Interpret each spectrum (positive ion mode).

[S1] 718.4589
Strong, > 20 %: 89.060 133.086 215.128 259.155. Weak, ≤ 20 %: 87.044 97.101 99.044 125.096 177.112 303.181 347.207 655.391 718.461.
Ion C33H68NO15+, likely [M+NH4]+ of C33H64O15; structure open. Estimated probability 0.92. It comes off at 6.9 min.
Fragment ions: 87.044 C4H7O2+; 89.060 C4H9O2+; 97.101 C7H13+; 99.044 C5H7O2+; 125.096 C8H13O+; 215.128 C11H19O4+; 259.155 C13H23O5+; 303.181 C15H27O6+; 347.207 C17H31O7+; 655.391 C31H59O14+ (C2H9NO lost); 718.461 C33H68NO15+ (precursor)

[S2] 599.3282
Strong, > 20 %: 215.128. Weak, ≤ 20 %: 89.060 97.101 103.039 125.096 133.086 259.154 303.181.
Composition C27H51O14+; not identified further. This ion alone may not settle the call. Estimated probability 0.91. It comes off at 6.9 min.
Fragment ions: 89.060 C4H9O2+; 97.101 C7H13+; 103.039 C4H7O3+; 125.096 C8H13O+; 215.128 C11H19O4+; 259.154 C13H23O5+; 303.181 C15H27O6+

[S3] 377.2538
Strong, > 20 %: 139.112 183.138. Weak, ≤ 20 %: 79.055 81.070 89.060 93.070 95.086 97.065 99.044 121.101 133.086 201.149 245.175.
Composition C19H37O7+; not identified further. This ion alone may not settle the call. Estimated probability 0.98. It comes off at 6.7 min.
Fragment ions: 79.055 C6H7+; 81.070 C6H9+; 89.060 C4H9O2+; 93.070 C7H9+; 95.086 C7H11+; 97.065 C6H9O+; 99.044 C5H7O2+; 121.101 C9H13+; 139.112 C9H15O+; 183.138 C11H19O2+; 201.149 C11H21O3+; 245.175 C13H25O4+

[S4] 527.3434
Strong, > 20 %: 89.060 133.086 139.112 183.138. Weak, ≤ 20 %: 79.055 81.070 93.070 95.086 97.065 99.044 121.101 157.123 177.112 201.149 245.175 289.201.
Ion C25H51O11+, likely [M+H]+ of C25H50O11; structure open. Class: Fatty Acyls. Estimated probability 0.99. It comes off at 7.0 min.
Fragment ions: 79.055 C6H7+; 81.070 C6H9+; 89.060 C4H9O2+; 93.070 C7H9+; 95.086 C7H11+; 97.065 C6H9O+; 99.044 C5H7O2+; 121.101 C9H13+; 139.112 C9H15O+; 157.123 C9H17O2+; 183.138 C11H19O2+; 201.149 C11H21O3+; 245.175 C13H25O4+; 289.201 C15H29O5+

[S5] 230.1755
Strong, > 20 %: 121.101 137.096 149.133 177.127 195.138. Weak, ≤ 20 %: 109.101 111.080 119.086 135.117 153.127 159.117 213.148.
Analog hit: 2-((1S)-1-Hydroxypentyl)-4-methoxy-2,3-dihydropyran-6-one | CCCCC(O)C1CC(OC)=CC(=O)O1 | [M+NH4]+ | delta -1.9793 | +CH2 -O. (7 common, 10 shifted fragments) Ion C12H24NO3+, neutral C12H20O3. The scaffold is a hypothesis. It comes off at 6.8 min.
Fragment ions: 109.101 C8H13+; 111.080 C7H11O+; 119.086 C9H11+; 121.101 C9H13+; 135.117 C10H15+ (C2H9NO3 lost); 137.096 C9H13O+ (C3H11NO2 lost); 149.133 C11H17+ (CH7NO3 lost); 153.127 C10H17O+ (C2H7NO2 lost); 177.127 C12H17O+ (2 H2O + NH3 lost); 195.138 C12H19O2+ (H2O + NH3 lost); 213.148 C12H21O3+ (NH3 lost)

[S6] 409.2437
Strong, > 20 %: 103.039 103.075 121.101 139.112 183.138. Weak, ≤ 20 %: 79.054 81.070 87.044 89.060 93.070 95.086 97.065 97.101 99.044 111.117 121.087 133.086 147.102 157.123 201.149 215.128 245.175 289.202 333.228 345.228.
Ion C19H37O9+, likely [M+H]+ of C19H36O9; structure open. Estimated probability 0.98. It comes off at 6.9 min.
Fragment ions: 79.054 C6H7+; 81.070 C6H9+; 87.044 C4H7O2+; 89.060 C4H9O2+; 93.070 C7H9+; 95.086 C7H11+; 97.065 C6H9O+; 97.101 C7H13+; 99.044 C5H7O2+; 103.039 C4H7O3+; 103.075 C5H11O2+; 111.117 C8H15+; 121.087 C5H13O3+; 121.101 C9H13+; 139.112 C9H15O+; 147.102 C7H15O3+; 157.123 C9H17O2+; 183.138 C11H19O2+; 201.149 C11H21O3+; 215.128 C11H19O4+; 245.175 C13H25O4+; 289.202 C15H29O5+; 333.228 C17H33O6+ (C2H4O3 lost); 345.228 C18H33O6+ (CH2O2 + H2O lost)

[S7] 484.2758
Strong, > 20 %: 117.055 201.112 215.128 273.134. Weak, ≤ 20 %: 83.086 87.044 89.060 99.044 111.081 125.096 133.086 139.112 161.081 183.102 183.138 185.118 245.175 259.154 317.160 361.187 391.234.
Ion C21H42NO11+, likely [M+NH4]+ of C21H38O11; structure open. Estimated probability 0.95. It comes off at 6.8 min.
Fragment ions: 83.086 C6H11+; 87.044 C4H7O2+; 89.060 C4H9O2+; 99.044 C5H7O2+; 111.081 C7H11O+; 117.055 C5H9O3+; 125.096 C8H13O+; 139.112 C9H15O+; 161.081 C7H13O4+; 183.102 C10H15O3+; 183.138 C11H19O2+; 185.118 C10H17O3+; 201.112 C10H17O4+; 215.128 C11H19O4+; 245.175 C13H25O4+; 259.154 C13H23O5+; 391.234 C19H35O8+ (C2H7NO3 lost)

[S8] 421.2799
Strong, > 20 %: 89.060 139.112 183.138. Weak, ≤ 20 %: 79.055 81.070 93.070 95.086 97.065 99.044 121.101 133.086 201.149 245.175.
Composition C21H41O8+; not identified further. This ion alone may not settle the call. Estimated probability 0.98. It comes off at 6.8 min.
Fragment ions: 79.055 C6H7+; 81.070 C6H9+; 89.060 C4H9O2+; 93.070 C7H9+; 95.086 C7H11+; 97.065 C6H9O+; 99.044 C5H7O2+; 121.101 C9H13+; 139.112 C9H15O+; 183.138 C11H19O2+; 201.149 C11H21O3+; 245.175 C13H25O4+

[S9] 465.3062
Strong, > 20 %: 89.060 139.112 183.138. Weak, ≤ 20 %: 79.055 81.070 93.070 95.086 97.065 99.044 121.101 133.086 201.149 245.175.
Composition C23H45O9+; not identified further. This ion alone may not settle the call. Estimated probability 0.95. It comes off at 6.9 min.
Fragment ions: 79.055 C6H7+; 81.070 C6H9+; 89.060 C4H9O2+; 93.070 C7H9+; 95.086 C7H11+; 97.065 C6H9O+; 99.044 C5H7O2+; 121.101 C9H13+; 139.112 C9H15O+; 183.138 C11H19O2+; 201.149 C11H21O3+; 245.175 C13H25O4+

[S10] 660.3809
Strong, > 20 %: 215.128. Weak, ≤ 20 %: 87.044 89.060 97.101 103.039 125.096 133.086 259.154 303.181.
Ion C29H58NO15+, likely [M+NH4]+ of C29H54O15; structure open. Estimated probability 0.99. It comes off at 6.9 min.
Fragment ions: 87.044 C4H7O2+; 89.060 C4H9O2+; 97.101 C7H13+; 103.039 C4H7O3+; 125.096 C8H13O+; 215.128 C11H19O4+; 259.154 C13H23O5+; 303.181 C15H27O6+
Structure candidates for C29H54O15 [M+NH4]+, most likely first: O=C(O)CCCCCCCC(=O)OCCOCCOCCOCCOCCOCCOCCOCCOCCOCC(=O)O (in silico) (0.22); something else (0.78)

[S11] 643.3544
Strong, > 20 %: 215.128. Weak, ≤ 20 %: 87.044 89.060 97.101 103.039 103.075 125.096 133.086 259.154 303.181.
Composition C29H55O15+; not identified further. This ion alone may not settle the call. Estimated probability 0.97. It comes off at 6.9 min.
Fragment ions: 87.044 C4H7O2+; 89.060 C4H9O2+; 97.101 C7H13+; 103.039 C4H7O3+; 103.075 C5H11O2+; 125.096 C8H13O+; 215.128 C11H19O4+; 259.154 C13H23O5+; 303.181 C15H27O6+

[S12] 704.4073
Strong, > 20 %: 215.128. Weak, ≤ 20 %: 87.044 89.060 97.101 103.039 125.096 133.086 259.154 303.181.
Ion C31H62NO16+, likely [M+NH4]+ of C31H58O16; structure open. Estimated probability 0.96. It comes off at 7.0 min.
Fragment ions: 87.044 C4H7O2+; 89.060 C4H9O2+; 97.101 C7H13+; 103.039 C4H7O3+; 125.096 C8H13O+; 215.128 C11H19O4+; 259.154 C13H23O5+; 303.181 C15H27O6+
Structure candidates for C31H58O16 [M+NH4]+, most likely first: O=C(O)CCCCCCCC(=O)OCCOCCOCCOCCOCCOCCOCCOCCOCCOCCOCC(=O)O (in silico) (0.22); something else (0.78)

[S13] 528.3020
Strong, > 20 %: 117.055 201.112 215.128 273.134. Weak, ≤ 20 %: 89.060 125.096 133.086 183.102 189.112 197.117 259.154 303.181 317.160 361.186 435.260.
Ion C23H46NO12+, likely [M+NH4]+ of C23H42O12; structure open. Class: Carboxylic acids and derivatives. Estimated probability 0.98. It comes off at 6.9 min.
Fragment ions: 89.060 C4H9O2+; 117.055 C5H9O3+; 125.096 C8H13O+; 183.102 C10H15O3+; 189.112 C9H17O4+; 197.117 C11H17O3+; 201.112 C10H17O4+; 215.128 C11H19O4+; 259.154 C13H23O5+; 273.134 C13H21O6+; 303.181 C15H27O6+; 435.260 C21H39O9+ (C2H7NO3 lost)

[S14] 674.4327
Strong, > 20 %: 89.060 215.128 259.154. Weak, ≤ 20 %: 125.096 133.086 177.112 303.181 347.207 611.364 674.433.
Ion C31H64NO14+, likely [M+NH4]+ of C31H60O14; structure open. Estimated probability 0.94. It comes off at 6.8 min.
Fragment ions: 89.060 C4H9O2+; 125.096 C8H13O+; 215.128 C11H19O4+; 259.154 C13H23O5+; 303.181 C15H27O6+; 347.207 C17H31O7+; 611.364 C29H55O13+ (C2H9NO lost); 674.433 C31H64NO14+ (precursor)

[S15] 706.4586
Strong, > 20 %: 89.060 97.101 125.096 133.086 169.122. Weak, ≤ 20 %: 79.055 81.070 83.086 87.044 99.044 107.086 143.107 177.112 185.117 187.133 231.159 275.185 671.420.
Ion C32H68NO15+, likely [M+NH4]+ of C32H64O15; structure open. Estimated probability 0.95. It comes off at 6.7 min.
Fragment ions: 79.055 C6H7+; 81.070 C6H9+; 83.086 C6H11+; 87.044 C4H7O2+; 89.060 C4H9O2+; 97.101 C7H13+; 99.044 C5H7O2+; 107.086 C8H11+; 125.096 C8H13O+; 143.107 C8H15O2+; 169.122 C10H17O2+; 185.117 C10H17O3+; 187.133 C10H19O3+; 231.159 C12H23O4+; 275.185 C14H27O5+

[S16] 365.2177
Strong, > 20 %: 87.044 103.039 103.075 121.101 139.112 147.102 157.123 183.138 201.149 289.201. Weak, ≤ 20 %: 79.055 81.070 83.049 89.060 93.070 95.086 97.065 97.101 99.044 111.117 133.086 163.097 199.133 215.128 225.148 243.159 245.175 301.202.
Ion C17H33O8+, likely [M+H]+ of C17H32O8; structure open. Estimated probability 0.91. It comes off at 6.8 min.
Fragment ions: 79.055 C6H7+; 81.070 C6H9+; 83.049 C5H7O+; 87.044 C4H7O2+; 89.060 C4H9O2+; 93.070 C7H9+; 95.086 C7H11+; 97.065 C6H9O+; 97.101 C7H13+; 99.044 C5H7O2+; 103.039 C4H7O3+; 103.075 C5H11O2+; 111.117 C8H15+; 121.101 C9H13+; 139.112 C9H15O+; 147.102 C7H15O3+; 157.123 C9H17O2+; 163.097 C7H15O4+; 183.138 C11H19O2+; 199.133 C11H19O3+; 201.149 C11H21O3+; 215.128 C11H19O4+; 243.159 C13H23O4+; 245.175 C13H25O4+; 289.201 C15H29O5+ (C2H4O3 lost); 301.202 C16H29O5+ (CH2O2 + H2O lost)

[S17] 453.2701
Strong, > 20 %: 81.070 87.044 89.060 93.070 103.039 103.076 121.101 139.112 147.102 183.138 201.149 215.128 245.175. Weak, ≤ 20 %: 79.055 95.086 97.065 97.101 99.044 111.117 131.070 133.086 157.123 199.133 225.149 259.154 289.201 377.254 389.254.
Ion C21H41O10+, likely [M+H]+ of C21H40O10; structure open. Estimated probability 0.97. It comes off at 7.0 min.
Fragment ions: 79.055 C6H7+; 81.070 C6H9+; 87.044 C4H7O2+; 89.060 C4H9O2+; 93.070 C7H9+; 95.086 C7H11+; 97.065 C6H9O+; 97.101 C7H13+; 99.044 C5H7O2+; 103.039 C4H7O3+; 103.076 C5H11O2+; 111.117 C8H15+; 121.101 C9H13+; 131.070 C6H11O3+; 139.112 C9H15O+; 147.102 C7H15O3+; 157.123 C9H17O2+; 183.138 C11H19O2+; 199.133 C11H19O3+; 201.149 C11H21O3+; 215.128 C11H19O4+; 225.149 C13H21O3+; 245.175 C13H25O4+; 259.154 C13H23O5+; 289.201 C15H29O5+; 377.254 C19H37O7+ (C2H4O3 lost); 389.254 C20H37O7+ (CH2O2 + H2O lost)

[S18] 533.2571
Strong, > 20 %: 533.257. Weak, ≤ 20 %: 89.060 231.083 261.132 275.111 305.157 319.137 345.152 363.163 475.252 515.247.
Ion C23H42NaO12+, likely [M+Na]+ of C23H42O12; structure open. Class: Carboxylic acids and derivatives. Estimated probability 0.96. It comes off at 6.7 min.
Fragment ions: 89.060 C4H9O2+; 261.132 C10H22NaO6+; 275.111 C10H20NaO7+; 305.157 C12H26NaO7+; 319.137 C12H24NaO8+; 345.152 C14H26NaO8+; 363.163 C14H28NaO9+; 475.252 C21H40NaO10+ (C2H2O2 lost); 515.247 C23H40NaO11+ (H2O lost); 533.257 C23H42NaO12+ (precursor)

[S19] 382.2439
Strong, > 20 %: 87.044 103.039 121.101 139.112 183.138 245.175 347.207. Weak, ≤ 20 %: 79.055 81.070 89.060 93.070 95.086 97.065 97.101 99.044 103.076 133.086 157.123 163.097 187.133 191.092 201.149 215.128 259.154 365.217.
Ion C17H36NO8+, likely [M+NH4]+ of C17H32O8; structure open. Estimated probability 0.97. It comes off at 6.7 min.
Fragment ions: 79.055 C6H7+; 81.070 C6H9+; 87.044 C4H7O2+; 89.060 C4H9O2+; 93.070 C7H9+; 95.086 C7H11+; 97.065 C6H9O+; 97.101 C7H13+; 99.044 C5H7O2+; 103.039 C4H7O3+; 103.076 C5H11O2+; 121.101 C9H13+; 139.112 C9H15O+; 157.123 C9H17O2+; 163.097 C7H15O4+; 183.138 C11H19O2+; 187.133 C10H19O3+; 191.092 C8H15O5+; 201.149 C11H21O3+; 245.175 C13H25O4+; 347.207 C17H31O7+ (H2O + NH3 lost); 365.217 C17H33O8+ (NH3 lost)

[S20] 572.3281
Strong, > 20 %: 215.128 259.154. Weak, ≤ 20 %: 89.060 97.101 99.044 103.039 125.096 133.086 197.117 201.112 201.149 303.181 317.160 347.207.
Ion C25H50NO13+, likely [M+NH4]+ of C25H46O13; structure open. Estimated probability 0.95. It comes off at 6.8 min.
Fragment ions: 89.060 C4H9O2+; 97.101 C7H13+; 99.044 C5H7O2+; 103.039 C4H7O3+; 125.096 C8H13O+; 197.117 C11H17O3+; 201.112 C10H17O4+; 201.149 C11H21O3+; 215.128 C11H19O4+; 259.154 C13H23O5+; 303.181 C15H27O6+; 347.207 C17H31O7+

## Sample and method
Source given for the study: environmental samples
Instrument: Q Exactive
Sample: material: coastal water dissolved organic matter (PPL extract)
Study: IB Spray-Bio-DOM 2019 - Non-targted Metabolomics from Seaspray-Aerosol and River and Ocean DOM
